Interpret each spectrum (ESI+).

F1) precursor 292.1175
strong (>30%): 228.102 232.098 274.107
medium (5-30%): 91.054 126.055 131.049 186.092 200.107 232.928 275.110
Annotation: Ion C15H18NO5+, likely [M+H]+ of C15H17NO5; structure open. Retention time: 132 s.
Peak formulas, by exact mass: 274.107 C15H16NO4+ (H2O lost); 232.098 C13H14NO3+ (C2H4O2 lost); 228.102 C14H14NO2+ (CH2O2 + H2O lost); 200.107 C13H14NO+ (C2H4O4 lost); 186.092 C12H12NO+; 131.049 C9H7O+; 126.055 C6H8NO2+; 91.054 C7H7+

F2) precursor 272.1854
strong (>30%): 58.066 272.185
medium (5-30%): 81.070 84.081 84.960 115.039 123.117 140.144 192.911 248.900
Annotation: Ion C14H26NO4+, likely [M+H]+ of C14H25NO4; structure open. Retention time: 135 s.
Possible structures for C14H25NO4 [M+H]+ (probability): COC(=O)CCC(=O)OC1CC(C)(C)NC(C)(C)C1, p=30%; CC1(C)CC(OC(=O)CCCC(=O)O)CC(C)(C)N1, p=28%; CC(CC(=O)OC1CC(C)(C)NC(C)(C)C1)C(=O)O, p=4%; other, p=38%
Peak formulas, by exact mass: 272.185 precursor; 140.144 C9H18N+; 123.117 C9H15+; 115.039 C5H7O3+; 84.081 C5H10N+; 81.070 C6H9+; 58.066 C3H8N+

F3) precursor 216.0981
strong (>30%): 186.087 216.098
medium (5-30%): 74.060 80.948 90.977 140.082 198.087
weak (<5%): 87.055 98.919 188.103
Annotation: Ion formula C8H14N3O4+; adduct and structure open. Retention time: 18 s.
Peak formulas, by exact mass: 216.098 precursor; 198.087 C8H12N3O3+ (H2O lost); 188.103 C7H14N3O3+ (CO lost); 186.087 C7H12N3O3+ (CH2O lost); 140.082 C6H10N3O+ (C2H4O3 lost); 74.060 C3H8NO+

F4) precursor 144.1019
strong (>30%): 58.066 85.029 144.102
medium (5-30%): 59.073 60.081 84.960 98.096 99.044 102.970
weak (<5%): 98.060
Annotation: Ion formula C7H14NO2+; adduct and structure open. Retention time: 18 s.
Possible structures for C7H14NO2 [M]+ (probability): 4-(trimethylammonio)but-2-enoate, C[N+](C)(C)CC=CC(=O)O, p=39%; other, p=61%
Peak formulas, by exact mass: 144.102 precursor; 99.044 C5H7O2+ (C2H7N lost); 98.096 C6H12N+ (CH2O2 lost); 98.060 C5H8NO+ (C2H6O lost); 85.029 C4H5O2+ (C3H9N lost); 60.081 C3H10N+ (C4H4O2 lost); 58.066 C3H8N+ (C4H6O2 lost)

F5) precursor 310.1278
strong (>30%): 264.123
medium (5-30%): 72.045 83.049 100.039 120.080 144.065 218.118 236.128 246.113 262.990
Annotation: Ion C15H20NO6+, likely [M+H]+ of C15H19NO6; structure open. Class: Carboxylic acids and derivatives. Retention time: 134 s.
Peak formulas, by exact mass: 264.123 C14H18NO4+ (CH2O2 lost); 246.113 C14H16NO3+ (CH2O2 + H2O lost); 236.128 C13H18NO3+ (C2H2O3 lost); 218.118 C13H16NO2+ (C2H4O4 lost); 144.065 C6H10NO3+; 120.080 C8H10N+; 100.039 C4H6NO2+; 83.049 C5H7O+; 72.045 C3H6NO+

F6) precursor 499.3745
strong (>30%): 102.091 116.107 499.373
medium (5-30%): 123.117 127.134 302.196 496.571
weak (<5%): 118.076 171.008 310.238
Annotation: Ion C27H51N2O6+, likely [M+H]+ of C27H50N2O6; structure open. Retention time: 136 s.
Peak formulas, by exact mass: 499.373 precursor; 310.238 C18H32NO3+; 302.196 C15H28NO5+; 123.117 C9H15+; 116.107 C6H14NO+; 102.091 C5H12NO+

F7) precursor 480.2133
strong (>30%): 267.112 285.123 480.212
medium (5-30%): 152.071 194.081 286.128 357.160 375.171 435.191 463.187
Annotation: Ion C26H30N3O6+, likely [M+H]+ of C26H29N3O6; structure open. Class: Tetrapyrroles and derivatives. Retention time: 178 s.
Possible structures for C26H29N3O6 [M+H]+ (probability): C=CC1=C(C)C(=Cc2[nH]c(Cc3[nH]c(C=O)c(C)c3CCC(=O)O)c(CCC(=O)O)c2C)NC1=O, p=11%; C=CC1=C(C)C(=O)NC1=Cc1[nH]c(Cc2[nH]c(C=O)c(C)c2CCC(=O)O)c(CCC(=O)O)c1C, p=9%; other, p=80%
Peak formulas, by exact mass: 480.212 precursor; 463.187 C26H27N2O6+ (NH3 lost); 435.191 C25H27N2O5+ (CH3NO lost); 375.171 C23H23N2O3+; 357.160 C23H21N2O2+; 285.123 C16H17N2O3+; 267.112 C16H15N2O2+; 194.081 C10H12NO3+; 152.071 C8H10NO2+

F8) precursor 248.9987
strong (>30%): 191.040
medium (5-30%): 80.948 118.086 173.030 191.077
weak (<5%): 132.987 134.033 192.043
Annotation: Unknown. Retention time: 18 s.

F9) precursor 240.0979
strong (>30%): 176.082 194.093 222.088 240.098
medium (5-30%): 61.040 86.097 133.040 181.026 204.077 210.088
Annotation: Ion formula C10H14N3O4+; adduct and structure open. Retention time: 24 s.
Peak formulas, by exact mass: 240.098 precursor; 222.088 C10H12N3O3+ (H2O lost); 210.088 C9H12N3O3+ (CH2O lost); 204.077 C10H10N3O2+ (2 H2O lost); 194.093 C9H12N3O2+ (CH2O2 lost); 176.082 C9H10N3O+ (CH2O2 + H2O lost); 133.040 C7H5N2O+

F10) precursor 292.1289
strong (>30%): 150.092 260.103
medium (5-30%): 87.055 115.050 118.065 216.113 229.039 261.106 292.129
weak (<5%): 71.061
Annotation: Ion formula C14H18N3O4+; adduct and structure open. This ion alone may not settle the call. Retention time: 147 s.
Peak formulas, by exact mass: 292.129 precursor; 260.103 C13H14N3O3+ (CH4O lost); 216.113 C12H14N3O+ (C2H4O3 lost); 150.092 C9H12NO+; 118.065 C8H8N+; 115.050 C4H7N2O2+; 87.055 C3H7N2O+; 71.061 C3H7N2+

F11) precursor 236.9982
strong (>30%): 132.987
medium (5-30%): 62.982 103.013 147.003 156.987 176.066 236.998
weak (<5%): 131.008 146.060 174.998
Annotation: Not annotated. Retention time: 21 s.

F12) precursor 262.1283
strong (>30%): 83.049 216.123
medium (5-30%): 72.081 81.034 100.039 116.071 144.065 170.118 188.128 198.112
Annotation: Ion C11H20NO6+, likely [M+H]+ of C11H19NO6; structure open. Class: Carboxylic acids and derivatives. Retention time: 40 s.
Peak formulas, by exact mass: 216.123 C10H18NO4+ (CH2O2 lost); 198.112 C10H16NO3+ (CH2O2 + H2O lost); 188.128 C9H18NO3+ (C2H2O3 lost); 170.118 C9H16NO2+ (C2H4O4 lost); 144.065 C6H10NO3+; 116.071 C5H10NO2+; 100.039 C4H6NO2+; 83.049 C5H7O+; 81.034 C5H5O+; 72.081 C4H10N+

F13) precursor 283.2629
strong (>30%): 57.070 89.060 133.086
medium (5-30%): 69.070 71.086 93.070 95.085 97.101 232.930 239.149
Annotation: Ion formula C18H35O2+; adduct and structure open. Retention time: 122 s.
Peak formulas, by exact mass: 97.101 C7H13+; 95.085 C7H11+; 93.070 C7H9+; 71.086 C5H11+; 69.070 C5H9+; 57.070 C4H9+

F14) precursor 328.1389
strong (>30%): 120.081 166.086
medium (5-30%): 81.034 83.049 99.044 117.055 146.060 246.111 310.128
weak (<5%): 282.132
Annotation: Ion C15H22NO7+, likely [M+H]+ of C15H21NO7; structure open. Class: Carboxylic acids and derivatives. Retention time: 120 s.
Possible structures for C15H21NO7 [M+H]+ (probability): O=C(NC(Cc1ccccc1)C(=O)O)C(O)CC(O)C(O)CO (in silico), p=7%; CC(O)C(O)C(O)C(O)C(=O)NC(Cc1ccccc1)C(=O)O (in silico), p=6%; other, p=87%
Peak formulas, by exact mass: 310.128 C15H20NO6+ (H2O lost); 166.086 C9H12NO2+; 146.060 C9H8NO+; 120.081 C8H10N+; 117.055 C5H9O3+; 99.044 C5H7O2+; 83.049 C5H7O+; 81.034 C5H5O+

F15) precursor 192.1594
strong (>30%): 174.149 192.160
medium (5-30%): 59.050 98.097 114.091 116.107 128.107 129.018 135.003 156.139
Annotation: Level 3: C9H21NO3 | [M+H]+ | Triisopropanolamine or isomer | CC(O)CN(CC(C)O)CC(C)O. Retention time: 20 s.
Peak formulas, by exact mass: 192.160 precursor; 174.149 C9H20NO2+ (H2O lost); 156.139 C9H18NO+ (2 H2O lost); 116.107 C6H14NO+ (C3H8O2 lost); 114.091 C6H12NO+ (C3H10O2 lost); 98.097 C6H12N+ (C3H10O3 lost); 59.050 C3H7O+

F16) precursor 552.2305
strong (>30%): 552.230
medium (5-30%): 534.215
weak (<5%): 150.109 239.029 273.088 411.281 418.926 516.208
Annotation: Unknown. Retention time: 235 s.

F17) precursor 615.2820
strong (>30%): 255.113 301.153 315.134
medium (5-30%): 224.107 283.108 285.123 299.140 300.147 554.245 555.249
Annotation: Ion C34H39N4O7+, likely [M+H]+ of C34H38N4O7; structure open. Retention time: 228 s.
Peak formulas, by exact mass: 555.249 C33H35N2O6+ (CH4N2O lost); 315.134 C17H19N2O4+; 301.153 C14H23NO6+•; 300.147 C17H20N2O3+•; 299.140 C17H19N2O3+; 285.123 C16H17N2O3+; 283.108 C16H15N2O3+; 255.113 C15H15N2O2+; 224.107 C15H14NO+

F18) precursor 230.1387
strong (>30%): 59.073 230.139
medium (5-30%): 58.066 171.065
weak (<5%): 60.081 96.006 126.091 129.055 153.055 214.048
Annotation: Ion formula C11H20NO4+; adduct and structure open. Retention time: 28 s.
Peak formulas, by exact mass: 230.139 precursor; 171.065 C8H11O4+ (C3H9N lost); 153.055 C8H9O3+ (C3H11NO lost); 129.055 C6H9O3+; 126.091 C7H12NO+; 60.081 C3H10N+; 58.066 C3H8N+

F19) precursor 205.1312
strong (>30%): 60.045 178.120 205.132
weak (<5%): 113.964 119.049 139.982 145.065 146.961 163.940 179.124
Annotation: Ion formula C10H18N2NaO+; adduct and structure open. Retention time: 202 s.
Peak formulas, by exact mass: 205.132 precursor; 178.120 C9H17NNaO+ (HCN lost); 60.045 C2H6NO+

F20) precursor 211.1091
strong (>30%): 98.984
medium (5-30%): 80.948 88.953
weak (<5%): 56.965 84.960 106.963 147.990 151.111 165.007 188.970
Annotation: Ion C8H20O4P+, likely [M+H]+ of C8H19O4P; structure open. Class: Organic phosphoric acids and derivatives. Retention time: 197 s.
Possible structures for C8H19O4P [M+H]+ (probability): Di-n-butyl phosphate, CCCCOP(=O)(O)OCCCC, p=20%; other, p=80%
Peak formulas, by exact mass: 98.984 H4O4P+

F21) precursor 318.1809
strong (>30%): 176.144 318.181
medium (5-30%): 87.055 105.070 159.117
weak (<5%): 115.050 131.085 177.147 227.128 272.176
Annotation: Level 4: C17H23N3O3 | [M+H]+. Retention time: 232 s.
Peak formulas, by exact mass: 318.181 precursor; 272.176 C16H22N3O+ (CH2O2 lost); 176.144 C12H18N+; 159.117 C12H15+; 131.085 C10H11+; 115.050 C4H7N2O2+; 105.070 C8H9+; 87.055 C3H7N2O+

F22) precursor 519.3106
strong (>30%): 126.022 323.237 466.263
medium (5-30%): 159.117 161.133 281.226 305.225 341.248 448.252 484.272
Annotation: Ion C25H47N2O7S+, likely [M+NH4]+ of C25H43NO7S; structure open. Class: Steroids and steroid derivatives. Retention time: 201 s.
Possible structures for C25H43NO7S [M+NH4]+ (probability): CC(CC(=O)NCCS(=O)(=O)O)C1CCC2C3C(O)C(O)C4CC(O)CCC4(C)C3CCC12C (in silico), p=10%; CC(CC(=O)NCCS(=O)(=O)O)C1CCC2C3C(O)CC4CC(O)CCC4(C)C3CC(O)C12C, p=8%; other, p=82%
Peak formulas, by exact mass: 484.272 C25H42NO6S+ (H2O + NH3 lost); 466.263 C25H40NO5S+ (2 H2O + NH3 lost); 448.252 C25H38NO4S+ (H9NO3 lost); 341.248 C23H33O2+; 305.225 C15H33N2O2S+; 281.226 C21H29+; 161.133 C12H17+; 159.117 C12H15+; 126.022 C2H8NO3S+

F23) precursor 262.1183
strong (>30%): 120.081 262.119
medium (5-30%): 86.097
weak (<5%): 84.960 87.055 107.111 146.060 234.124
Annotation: Best ion formula, uncertain: C13H16N3O3+. Class: Carboxylic acids and derivatives. Retention time: 80 s.
Peak formulas, by exact mass: 262.119 precursor; 234.124 C12H16N3O2+ (CO lost); 120.081 C8H10N+; 87.055 C3H7N2O+; 86.097 C5H12N+

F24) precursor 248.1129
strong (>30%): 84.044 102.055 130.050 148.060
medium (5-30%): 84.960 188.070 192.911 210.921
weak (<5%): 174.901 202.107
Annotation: Ion C10H18NO6+, likely [M+H]+ of C10H17NO6; structure open. Class: Carboxylic acids and derivatives. Retention time: 60 s.
Peak formulas, by exact mass: 202.107 C9H16NO4+ (CH2O2 lost); 148.060 C5H10NO4+; 130.050 C5H8NO3+; 102.055 C4H8NO2+; 84.044 C4H6NO+

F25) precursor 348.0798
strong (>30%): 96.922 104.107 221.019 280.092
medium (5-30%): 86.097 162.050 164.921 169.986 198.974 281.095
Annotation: Formula only (level 4): ion C16H15FN3O3S+; adduct uncertain. Retention time: 16 s.
Peak formulas, by exact mass: 221.019 C10H6FN2OS+; 162.050 C5H9FN3S+

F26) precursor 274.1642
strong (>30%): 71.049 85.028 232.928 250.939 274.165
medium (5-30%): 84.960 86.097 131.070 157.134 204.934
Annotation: [M+H]+ of CAR 6:1;O, C13H23NO5 (rule-based lipid annotation). Retention time: 36 s.
Peak formulas, by exact mass: 274.165 precursor; 131.070 C6H11O3+; 86.097 C5H12N+; 85.028 C4H5O2+; 71.049 C4H7O+

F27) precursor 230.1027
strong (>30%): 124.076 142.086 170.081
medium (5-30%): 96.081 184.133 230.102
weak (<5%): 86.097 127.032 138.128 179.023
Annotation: Best ion formula, uncertain: C10H16NO5+. Class: Carboxylic acids and derivatives. Retention time: 181 s.
Peak formulas, by exact mass: 230.102 precursor; 170.081 C8H12NO3+ (C2H4O2 lost); 142.086 C7H12NO2+ (C3H4O3 lost); 124.076 C7H10NO+; 96.081 C6H10N+; 86.097 C5H12N+

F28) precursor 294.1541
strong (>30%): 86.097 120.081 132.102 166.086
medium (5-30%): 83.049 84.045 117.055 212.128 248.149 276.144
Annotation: Ion C12H24NO7+, likely [M+H]+ of C12H23NO7; structure open. Class: Carboxylic acids and derivatives. Retention time: 94 s.
Possible structures for C12H23NO7 [M+H]+ (probability): CCC(C)C(NC(=O)C(O)CC(O)C(O)CO)C(=O)O (in silico), p=8%; CCC(C)C(NC(=O)C(O)C(O)C(O)C(C)O)C(=O)O (in silico), p=5%; other, p=87%
Peak formulas, by exact mass: 276.144 C12H22NO6+ (H2O lost); 248.149 C11H22NO5+ (CH2O2 lost); 212.128 C11H18NO3+ (CH6O4 lost); 166.086 C9H12NO2+; 132.102 C6H14NO2+; 120.081 C8H10N+; 117.055 C5H9O3+; 86.097 C5H12N+; 84.045 C4H6NO+; 83.049 C5H7O+

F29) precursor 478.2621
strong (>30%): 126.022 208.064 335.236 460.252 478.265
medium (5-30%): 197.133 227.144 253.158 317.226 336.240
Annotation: Ion formula C26H40NO5S+; adduct and structure open. Class: Steroids and steroid derivatives. Retention time: 241 s.
Peak formulas, by exact mass: 478.265 precursor; 460.252 C26H38NO4S+ (H2O lost); 335.236 C24H31O+; 317.226 C24H29+; 253.158 C18H21O+; 227.144 C16H19O+; 208.064 C7H14NO4S+; 197.133 C15H17+; 126.022 C2H8NO3S+

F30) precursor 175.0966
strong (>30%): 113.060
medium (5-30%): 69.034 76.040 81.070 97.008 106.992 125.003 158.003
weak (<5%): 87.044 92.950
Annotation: Ion C8H15O4+, likely [M+H]+ of C8H14O4; structure open. Retention time: 151 s.
Possible structures for C8H14O4 [M+H]+ (probability): 2-(2-hydroxyethoxy)ethyl 2-methylprop-2-enoate, C=C(C)C(=O)OCCOCCO, p=28%; 2-(2-hydroxyethoxy)ethyl (E)-but-2-enoate, CC=CC(=O)OCCOCCO, p=5%; other, p=67%
Peak formulas, by exact mass: 113.060 C6H9O2+ (C2H6O2 lost); 87.044 C4H7O2+ (C4H8O2 lost); 81.070 C6H9+ (C2H6O4 lost); 69.034 C4H5O+
